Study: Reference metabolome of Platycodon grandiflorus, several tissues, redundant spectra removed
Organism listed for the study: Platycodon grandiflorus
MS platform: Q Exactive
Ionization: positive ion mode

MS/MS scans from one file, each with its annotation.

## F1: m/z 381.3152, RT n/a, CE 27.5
67.055,14 "C5H7+"
69.071,20 "C5H9+"
79.055,10 "C6H7+"
81.071,29 "C6H9+"
91.055,13 "C7H7+"
93.070,31 "C7H9+"
95.086,55 "C7H11+"
105.070,25 "C8H9+"
107.086,49 "C8H11+"
109.102,27 "C8H13+"
119.086,33 "C9H11+"
121.102,43 "C9H13+"
131.086,14 "C10H11+"
133.101,100 "C10H13+"
135.117,31 "C10H15+"
145.101,13 "C11H13+"
147.117,51 "C11H15+"
149.132,17 "C11H17+"
159.117,16 "C12H15+"
161.133,13 "C12H17+"
163.148,13 "C12H19+"
173.133,17 "C13H17+"
177.127,14 "C12H17O+"
191.144,24 "C13H19O+"
191.179,93 "C14H23+"
203.180,18 "C15H23+"
363.304,17
381.315,42 "precursor"
Assignment: Level 3: related to the [M+H-H2O]+ ion of Ursolic acid, CC1CCC2(C(=O)O)CCC3(C)C(=CCC4C5(C)CCC(O)C(C)(C)C5CCC43C)C2C1C, with -C3H6O (-58.0419 Da). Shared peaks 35, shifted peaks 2. Ion formula C27H41O+. The scaffold is a hypothesis.

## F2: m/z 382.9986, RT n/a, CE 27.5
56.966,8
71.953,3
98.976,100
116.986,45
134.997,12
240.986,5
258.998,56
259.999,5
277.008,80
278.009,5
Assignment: Unassigned.

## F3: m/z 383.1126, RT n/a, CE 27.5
165.070,6 "C13H9+"
178.078,12 "C14H10+•"
181.065,7 "C13H9O+"
189.070,6 "C15H9+"
194.073,5 "C14H10O+•"
205.065,9 "C15H9O+"
206.073,8 "C15H10O+•"
218.072,6 "C16H10O+•"
219.080,5 "C16H11O+"
221.096,5 "C16H13O+"
222.067,5
224.083,6 "C15H12O2+•"
234.068,16 "C16H10O2+•"
235.075,7 "C16H11O2+"
249.091,8 "C17H13O2+"
251.071,6 "C16H11O3+"
252.078,8 "C16H12O3+•"
253.086,5 "C16H13O3+"
264.078,5
265.086,9 "C17H13O3+"
277.086,21 "C18H13O3+"
278.092,6
280.074,5 "C17H12O4+•"
293.081,8 "C18H13O4+ (loss of C3H6O3)"
305.081,35 "C19H13O4+ (loss of C2H6O3)"
321.076,9 "C19H13O5+ (loss of C2H6O2)"
323.091,8
383.112,100 "precursor"
Assignment: Ion C21H19O7+, likely [M+H]+ of C21H18O7; structure open.

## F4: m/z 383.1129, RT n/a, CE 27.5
55.055,2 "C4H7+"
67.055,2 "C5H7+"
79.055,2 "C6H7+"
81.071,3 "C6H9+"
91.055,2 "C7H7+"
93.070,2 "C7H9+"
95.086,3 "C7H11+"
107.086,2 "C8H11+"
139.039,2 "C7H7O3+"
153.018,34 "C7H5O4+"
187.076,5 "C12H11O2+"
189.055,2 "C11H9O3+"
237.054,2
253.049,2
258.053,4 "C14H10O5+•"
265.049,3 "C16H9O4+"
281.045,2 "C16H9O5+"
282.052,5 "C16H10O5+•"
286.047,7 "C15H10O6+•"
295.060,2 "C17H11O5+ (loss of C4H8O2)"
297.040,3 "C16H9O6+ (loss of C5H10O)"
310.047,2
311.055,32 "C17H11O6+ (loss of C4H8O)"
312.059,2
323.057,5 "C18H11O6+ (loss of C3H8O)"
339.087,8 "C19H15O6+ (loss of C2H4O)"
355.118,4 "C20H19O6+ (loss of CO)"
383.113,100 "precursor"
Assignment: Ion C21H19O7+, likely [M+H]+ of C21H18O7; structure open.

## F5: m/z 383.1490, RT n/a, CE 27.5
211.075,8
225.091,8
241.050,14 "C14H9O4+"
248.083,9
255.066,15 "C15H11O4+"
256.073,20 "C15H12O4+•"
263.107,13 "C18H15O2+"
269.047,8
269.079,8
283.060,24 "C16H11O5+"
284.068,9
293.118,11 "C19H17O3+ (loss of C3H6O3)"
295.131,10
297.076,10 "C17H13O5+ (loss of C5H10O)"
307.096,8
311.091,10
313.071,9 "C17H13O6+ (loss of C5H10)"
314.078,100 "C17H14O6+•"
315.084,12
321.112,31 "C20H17O4+ (loss of C2H6O2)"
322.119,9
323.091,8
323.128,12 "C20H19O4+ (loss of C2H4O2)"
325.144,13 "C20H21O4+ (loss of C2H2O2)"
327.086,12
341.102,19 "C19H17O6+ (loss of C3H6)"
353.138,91 "C21H21O5+ (loss of CH2O)"
383.149,79 "precursor"
Assignment: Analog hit: Gomisin O | COc1cc2c(c(OC)c1OC)-c1c(cc3c(c1OC)OCO3)CC(C)C(C)C2O | [M+H-H2O]+ | delta -16.0313 | -CH4. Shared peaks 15, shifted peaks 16. Ion formula C22H23O6+. The formula is firmer than the structure.

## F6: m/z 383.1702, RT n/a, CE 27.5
67.055,36 "C5H7+"
69.034,65 "C4H5O+"
79.055,49 "C6H7+"
81.034,30 "C5H5O+"
81.071,76 "C6H9+"
85.029,52 "C4H5O2+"
87.008,23 "C3H3O3+"
91.055,45 "C7H7+"
93.070,100 "C7H9+"
95.050,39 "C6H7O+"
95.086,47 "C7H11+"
97.029,30 "C5H5O2+"
105.070,74 "C8H9+"
107.086,88 "C8H11+"
111.044,31 "C6H7O2+"
119.086,51 "C9H11+"
121.102,49 "C9H13+"
131.086,22 "C10H11+"
133.101,39 "C10H13+"
135.117,39 "C10H15+"
145.101,35 "C11H13+"
147.117,46 "C11H15+"
159.117,27 "C12H15+"
163.112,36 "C11H15O+"
165.128,36 "C11H17O+"
243.138,47 "C16H19O2+"
261.149,57 "C16H21O3+"
351.122,26
Assignment: Ion formula C19H27O8+; adduct and structure open.

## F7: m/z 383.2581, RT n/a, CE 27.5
67.055,31 "C5H7+"
79.055,32 "C6H7+"
81.070,40 "C6H9+"
91.055,46 "C7H7+"
93.070,100 "C7H9+"
95.050,27 "C6H7O+"
95.086,45 "C7H11+"
105.070,83 "C8H9+"
107.086,51 "C8H11+"
109.065,27 "C7H9O+"
109.101,23 "C8H13+"
119.086,61 "C9H11+"
121.101,46 "C9H13+"
123.081,38 "C8H11O+"
131.086,34 "C10H11+"
133.101,36 "C10H13+"
135.081,25 "C9H11O+"
143.086,29 "C11H11+"
145.101,40 "C11H13+"
147.081,30 "C10H11O+"
149.096,24 "C10H13O+"
151.076,48
157.101,44 "C12H13+"
161.096,22 "C11H13O+"
165.091,38
203.143,34 "C14H19O+"
221.154,60
383.257,59 "precursor"
Assignment: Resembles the [M+H-H2O]+ spectrum of 5-[2-(furan-3-yl)ethyl]-8-hydroxy-5,6,8a-trimethyl-3,4,4a,6,7,8-hexahydronaphthalene-1-carboxylic acid (CC1CC(O)C2(C)C(C(=O)O)=CCCC2C1(C)CCc1ccoc1, m/z 315.1955); the precursor differs by +C5H8. (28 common, 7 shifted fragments) Ion formula C25H35O3+. Treat the relationship as a lead only.

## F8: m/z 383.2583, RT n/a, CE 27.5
67.055,30 "C5H7+"
79.055,37 "C6H7+"
81.071,36 "C6H9+"
91.055,47 "C7H7+"
93.070,100 "C7H9+"
95.050,29 "C6H7O+"
95.086,47 "C7H11+"
105.070,96 "C8H9+"
107.086,54 "C8H11+"
109.065,29 "C7H9O+"
119.086,66 "C9H11+"
121.102,41 "C9H13+"
123.081,35 "C8H11O+"
131.086,29 "C10H11+"
133.101,31 "C10H13+"
135.081,26 "C9H11O+"
143.086,26 "C11H11+"
145.101,40 "C11H13+"
147.081,28 "C10H11O+"
149.096,26 "C10H13O+"
151.076,47
157.101,47 "C12H13+"
161.096,24 "C11H13O+"
165.091,44
185.133,26 "C14H17+"
203.143,35 "C14H19O+"
221.154,85
383.258,64 "precursor"
Assignment: Level 3: related to the [M+H-H2O]+ ion of 5-[2-(furan-3-yl)ethyl]-8-hydroxy-5,6,8a-trimethyl-3,4,4a,6,7,8-hexahydronaphthalene-1-carboxylic acid, CC1CC(O)C2(C)C(C(=O)O)=CCCC2C1(C)CCc1ccoc1, with +C5H8 (+68.0626 Da). (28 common, 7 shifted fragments) Ion formula C25H35O3+. Treat the relationship as a lead only.

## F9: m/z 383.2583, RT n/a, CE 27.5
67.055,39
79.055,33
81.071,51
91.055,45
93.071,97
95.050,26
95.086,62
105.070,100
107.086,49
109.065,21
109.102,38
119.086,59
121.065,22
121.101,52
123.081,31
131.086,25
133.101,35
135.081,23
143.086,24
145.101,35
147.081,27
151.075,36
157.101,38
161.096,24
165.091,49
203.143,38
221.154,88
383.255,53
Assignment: No annotation.

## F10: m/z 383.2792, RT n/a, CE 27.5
55.055,25 "C4H7+"
67.055,25 "C5H7+"
69.071,23 "C5H9+"
69.078,36
81.071,51 "C6H9+"
91.055,18 "C7H7+"
93.071,31 "C7H9+"
95.086,40 "C7H11+"
105.070,36 "C8H9+"
107.086,43 "C8H11+"
109.065,24 "C7H9O+"
109.102,22 "C8H13+"
111.045,95 "C6H7O2+"
121.102,23 "C9H13+"
123.081,31 "C8H11O+"
125.060,86 "C7H9O2+"
135.080,30 "C9H11O+"
135.117,30 "C10H15+"
137.060,100 "C8H9O2+"
153.127,22 "C10H17O+"
163.112,24 "C11H15O+"
179.143,51 "C12H19O+"
181.122,96 "C11H17O2+"
195.138,33 "C12H19O2+"
277.180,34
349.274,48
350.281,25
383.280,25 "precursor"
Assignment: Ion C22H39O5+, likely [M+H]+ of C22H38O5; structure open.

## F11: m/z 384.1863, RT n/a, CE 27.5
53.039,10 "C4H5+"
61.029,9 "C2H5O2+"
69.034,44 "C4H5O+"
70.066,10
71.050,11 "C4H7O+"
73.029,11 "C3H5O2+"
79.055,9 "C6H7+"
81.034,20 "C5H5O+"
81.071,12 "C6H9+"
85.029,100 "C4H5O2+"
86.097,9
87.008,46 "C3H3O3+"
97.029,43 "C5H5O2+"
99.045,14 "C5H7O2+"
105.019,86 "C3H5O4+"
109.029,27 "C6H5O2+"
127.039,88 "C6H7O3+"
141.127,11 "C9H17O+"
145.050,31 "C6H9O4+"
153.055,10 "C8H9O3+"
159.029,9 "C6H7O5+"
167.070,8 "C9H11O3+"
223.060,14
231.050,39
249.060,21
275.077,17
293.085,12
322.130,13
Assignment: Ion C15H30NO10+, likely [M+NH4]+ of C15H26O10; structure open. Class: Organooxygen compounds.
Chance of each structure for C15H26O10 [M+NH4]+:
CCCCOCCOC1OC(COC(=O)CC(=O)O)C(O)C(O)C1O (in silico): 19%
none of these: 81%

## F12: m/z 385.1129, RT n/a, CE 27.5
55.019,5 "C3H3O+"
70.066,15
79.055,8 "C6H7+"
85.029,7 "C4H5O2+"
95.050,5 "C6H7O+"
98.976,7
103.055,11 "C8H7+"
105.070,53 "C8H9+"
115.055,13 "C9H7+"
123.044,7 "C7H7O2+"
133.065,48 "C9H9O+"
136.062,5
145.065,8 "C10H9O+"
161.060,100 "C10H9O2+"
162.064,6
167.070,25 "C9H11O3+"
173.060,5 "C11H9O2+"
193.086,57 "C11H13O3+"
205.087,6 "C12H13O3+"
207.065,8 "C11H11O4+"
231.066,6 "C13H11O4+"
232.965,7
233.045,7 "C12H9O5+"
233.082,5 "C13H13O4+"
250.976,5
251.092,21 "C13H15O5+"
261.076,12 "C14H13O5+"
275.091,5 "C15H15O5+"
Assignment: C17H21O10+ fits the precursor and fragments; [M+H]+ of C17H20O10. Structure not assigned.

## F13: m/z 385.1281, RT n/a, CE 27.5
165.070,4 "C13H9+"
178.077,3 "C14H10+•"
179.086,3 "C14H11+"
191.086,3 "C15H11+"
207.080,4 "C15H11O+"
219.081,5 "C16H11O+"
221.060,4 "C15H9O2+"
223.076,3 "C15H11O2+"
235.075,7 "C16H11O2+"
236.084,3 "C16H12O2+•"
237.091,3 "C16H13O2+"
239.070,3
247.075,4 "C17H11O2+"
249.092,3 "C17H13O2+"
251.071,4 "C16H11O3+"
253.086,3 "C16H13O3+"
263.070,4 "C17H11O3+"
264.078,5
265.086,7 "C17H13O3+"
267.102,4 "C17H15O3+"
277.086,4 "C18H13O3+"
279.102,5 "C18H15O3+"
281.082,5 "C17H13O4+"
295.096,5 "C18H15O4+ (loss of C3H6O3)"
307.096,26 "C19H15O4+ (loss of C2H6O3)"
323.091,6 "C19H15O5+ (loss of C2H6O2)"
325.106,5
385.128,100 "precursor"
Assignment: Ion formula C21H21O7+; adduct and structure open.

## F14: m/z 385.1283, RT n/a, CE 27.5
165.070,5 "C13H9+"
178.078,3 "C14H10+•"
207.081,5 "C15H11O+"
218.073,4 "C16H10O+•"
219.080,5 "C16H11O+"
221.060,4 "C15H9O2+"
223.076,4 "C15H11O2+"
235.075,9 "C16H11O2+"
236.083,5 "C16H12O2+•"
237.091,4 "C16H13O2+"
247.076,4 "C17H11O2+"
249.091,5 "C17H13O2+"
251.070,6 "C16H11O3+"
252.078,4 "C16H12O3+•"
253.086,5 "C16H13O3+"
263.070,5 "C17H11O3+"
264.078,4 "C17H12O3+•"
265.086,8 "C17H13O3+"
267.102,5 "C17H15O3+"
277.086,4 "C18H13O3+"
279.102,6 "C18H15O3+"
281.081,4 "C17H13O4+"
295.096,4 "C18H15O4+ (loss of C3H6O3)"
307.096,27 "C19H15O4+ (loss of C2H6O3)"
309.113,4 "C19H17O4+ (loss of C2H4O3)"
323.091,6 "C19H15O5+ (loss of C2H6O2)"
325.107,5 "C19H17O5+ (loss of C2H4O2)"
385.128,100 "precursor"
Assignment: Ion formula C21H21O7+; adduct and structure open.

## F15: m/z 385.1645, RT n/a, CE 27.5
107.050,5 "C7H7O+"
115.055,16 "C9H7+"
117.070,19 "C9H9+"
144.057,10 "C10H8O+•"
145.065,34 "C10H9O+"
155.060,9
161.060,11 "C10H9O2+"
167.071,24 "C9H11O3+"
173.060,44 "C11H9O2+"
181.086,6 "C10H13O3+"
191.086,6 "C15H11+"
194.072,5
199.076,5 "C13H11O2+"
205.086,100 "C12H13O3+"
206.089,5
219.080,11 "C16H11O+"
222.067,6
231.102,12 "C14H15O3+"
237.091,14 "C16H13O2+"
250.062,4
265.086,11 "C17H13O3+"
267.101,5 "C17H15O3+"
282.089,5
297.112,9 "C18H17O4+ (loss of C4H8O2)"
325.107,30 "C19H17O5+ (loss of C3H8O)"
353.139,6 "C21H21O5+ (loss of CH4O)"
357.133,27 "C20H21O6+ (loss of C2H4)"
385.165,27 "precursor"
Assignment: Ion formula C22H25O6+; adduct and structure open.

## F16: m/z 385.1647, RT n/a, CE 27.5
79.055,9 "C6H7+"
107.050,14 "C7H7O+"
115.055,17 "C9H7+"
117.070,23 "C9H9+"
144.057,9
145.065,39 "C10H9O+"
155.060,9
161.060,14 "C10H9O2+"
167.071,59 "C9H11O3+"
173.060,48 "C11H9O2+"
181.086,11 "C10H13O3+"
193.086,7 "C11H13O3+"
194.073,7
205.086,100 "C12H13O3+"
219.081,11 "C16H11O+"
231.102,20 "C14H15O3+"
237.091,12 "C16H13O2+"
265.086,12 "C17H13O3+"
267.100,7
282.089,13 "C17H14O4+•"
297.112,9 "C18H17O4+ (loss of C4H8O2)"
315.086,14 "C17H15O6+ (loss of C5H10)"
325.107,35 "C19H17O5+ (loss of C3H8O)"
330.110,13 "C18H18O6+•"
343.118,20 "C19H19O6+ (loss of C3H6)"
353.139,9 "C21H21O5+ (loss of CH4O)"
357.134,25 "C20H21O6+ (loss of C2H4)"
385.165,36 "precursor"
Assignment: Ion formula C22H25O6+; adduct and structure open.

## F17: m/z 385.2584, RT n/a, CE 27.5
55.055,38 "C4H7+"
57.034,23 "C3H5O+"
67.055,100 "C5H7+"
69.071,34 "C5H9+"
71.050,44 "C4H7O+"
79.055,99 "C6H7+"
81.071,67 "C6H9+"
83.050,16 "C5H7O+"
83.086,16 "C6H11+"
85.065,16 "C5H9O+"
91.055,55 "C7H7+"
93.070,73 "C7H9+"
95.086,43 "C7H11+"
97.065,16 "C6H9O+"
97.102,23 "C7H13+"
105.070,31 "C8H9+"
107.086,47 "C8H11+"
109.102,35 "C8H13+"
119.086,22 "C9H11+"
121.101,52 "C9H13+"
125.096,22 "C8H13O+"
131.086,23 "C10H11+"
139.112,38 "C9H15O+"
185.117,34 "C10H17O3+"
203.128,15 "C10H19O4+"
259.154,27 "C13H23O5+"
275.201,29 "C18H27O2+"
385.258,17 "precursor"
Assignment: Ion formula C21H37O6+; adduct and structure open.

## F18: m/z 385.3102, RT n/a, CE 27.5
55.055,29 "C4H7+"
67.055,39 "C5H7+"
69.071,93 "C5H9+"
81.071,52 "C6H9+"
85.066,56 "C5H9O+"
93.071,42 "C7H9+"
95.086,79 "C7H11+"
105.070,51 "C8H9+"
107.086,61 "C8H11+"
109.102,83 "C8H13+"
111.117,20 "C8H15+"
113.097,30 "C7H13O+"
119.086,60 "C9H11+"
121.101,61 "C9H13+"
123.117,23 "C9H15+"
133.101,46 "C10H13+"
135.117,24 "C10H15+"
145.101,28 "C11H13+"
147.117,47 "C11H15+"
159.117,30 "C12H15+"
161.133,22 "C12H17+"
189.164,31 "C14H21+"
217.195,64 "C16H25+"
257.190,28 "C18H25O+"
257.227,21 "C19H29+"
275.201,31 "C18H27O2+"
367.299,34
385.312,100 "precursor"
Assignment: Ion formula C26H41O2+; adduct and structure open.
Chance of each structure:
Obeticholic acid, CCC1C(O)C2C3CCC(C(C)CCC(=O)O)C3(C)CCC2C2(C)CCC(O)CC12 as [M+H-2H2O]+: 15%
CC(C)C(O)C=CC(C)C1CCC2C(=CC=C3CC(O)CC(O)C3)CCCC21C as [M+H-H2O]+: 6%
CC(CCC(=O)C(C)(C)O)C1CCC2C(=CC=C3CCCC(O)C3)CCCC21C as [M+H-H2O]+: 5%
none of these: 74%

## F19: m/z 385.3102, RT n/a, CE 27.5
67.055,22 "C5H7+"
69.071,22 "C5H9+"
81.071,46 "C6H9+"
93.070,40 "C7H9+"
95.086,83 "C7H11+"
105.070,24 "C8H9+"
107.086,45 "C8H11+"
109.102,39 "C8H13+"
119.086,30 "C9H11+"
121.101,52 "C9H13+"
123.117,17 "C9H15+"
133.101,25 "C10H13+"
135.117,43 "C10H15+"
137.096,19 "C9H13O+"
145.101,22 "C11H13+"
147.117,20 "C11H15+"
149.133,20 "C11H17+"
159.117,24 "C12H15+"
173.133,15 "C13H17+"
175.148,17 "C13H19+"
187.148,16 "C14H19+"
189.164,15 "C14H21+"
191.180,50 "C14H23+"
229.195,21 "C17H25+"
231.211,39 "C17H27+"
257.227,39 "C19H29+"
271.242,16 "C20H31+"
385.310,100 "precursor"
Assignment: Ion formula C26H41O2+; adduct and structure open. Class: Steroids and steroid derivatives.

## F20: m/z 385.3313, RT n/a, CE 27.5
55.055,75 "C4H7+"
57.034,30 "C3H5O+"
57.071,71 "C4H9+"
67.055,30 "C5H7+"
69.071,100 "C5H9+"
71.086,36 "C5H11+"
79.055,15 "C6H7+"
81.071,45 "C6H9+"
83.086,60 "C6H11+"
85.102,20 "C6H13+"
93.070,22 "C7H9+"
95.086,44 "C7H11+"
97.065,16 "C6H9O+"
97.102,41 "C7H13+"
107.086,22 "C8H11+"
109.102,21 "C8H13+"
111.081,9 "C7H11O+"
111.117,12 "C8H15+"
121.102,23 "C9H13+"
123.117,13 "C9H15+"
125.097,9 "C8H13O+"
135.117,20 "C10H15+"
139.112,9 "C9H15O+"
149.133,15 "C11H17+"
163.148,9 "C12H19+"
293.284,16 "C20H37O+ (loss of C3H8O3)"
367.322,13 "C23H43O3+ (loss of H2O)"
385.333,82 "precursor"
Assignment: Ion C23H45O4+, likely [M+H]+ of C23H44O4; structure open.
